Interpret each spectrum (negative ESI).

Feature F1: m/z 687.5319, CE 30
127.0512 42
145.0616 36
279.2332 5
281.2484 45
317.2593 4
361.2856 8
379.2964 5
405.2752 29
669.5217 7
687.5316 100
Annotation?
Tentative composition C41H71N2O6-. Class: Carboxylic acids and derivatives. (p = 0.89). Observed at 10.0 min.
Fragment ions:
  m/z 127.0512 C5H7N2O2-
  m/z 145.0616 C5H9N2O3-
  m/z 279.2332 C18H31O2-
  m/z 281.2484 C18H33O2-
  m/z 317.2593 C20H33N2O-
  m/z 361.2856 C22H37N2O2-
  m/z 379.2964 C22H39N2O3-
  m/z 405.2752 C23H37N2O4-
  m/z 669.5217 C41H69N2O5- (H2O lost)
  m/z 687.5316 C41H71N2O6- (precursor)

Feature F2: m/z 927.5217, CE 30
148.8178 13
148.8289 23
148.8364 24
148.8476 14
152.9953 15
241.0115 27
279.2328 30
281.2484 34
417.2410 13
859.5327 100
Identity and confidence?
[M-H+HCOONa]- of PI 36:3, C45H81O13P. Another ion of the same compound would help confirm this. (p = 0.93). Observed at 10.0 min.
Fragment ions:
  m/z 279.2328 C18H31O2-
  m/z 281.2484 C18H33O2-

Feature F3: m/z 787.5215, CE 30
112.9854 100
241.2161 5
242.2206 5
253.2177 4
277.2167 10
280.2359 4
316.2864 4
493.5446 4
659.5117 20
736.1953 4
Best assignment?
The ion is C39H77N2NaO10P-. Another ion of the same compound would help confirm this. (p = 0.97). Observed at 10.0 min.
Fragment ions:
  m/z 112.9854 C2H2NaO4-
  m/z 241.2161 C15H29O2-
  m/z 277.2167 C18H29O2-

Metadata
Organism or sample type: Helicoverpa armigera
Acquired on: Thermo Fusion Tribrid Orbitrap
Study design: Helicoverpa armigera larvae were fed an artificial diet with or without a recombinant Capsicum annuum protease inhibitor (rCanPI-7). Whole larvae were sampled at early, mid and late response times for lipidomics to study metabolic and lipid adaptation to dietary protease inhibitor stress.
Preparation in this study: Lipids extracted from whole larvae with MTBE/methanol/water (Matyash); reversed-phase UPLC, Orbitrap Fusion Tribrid, ESI positive and negative modes, MS1 120,000 resolution, data-dependent MS/MS.
Medium: artificial diet
Material: whole larvae
Method: negative mode
Treatment: artificial diet (control)
Time: early response (0.5-6 h)
Study: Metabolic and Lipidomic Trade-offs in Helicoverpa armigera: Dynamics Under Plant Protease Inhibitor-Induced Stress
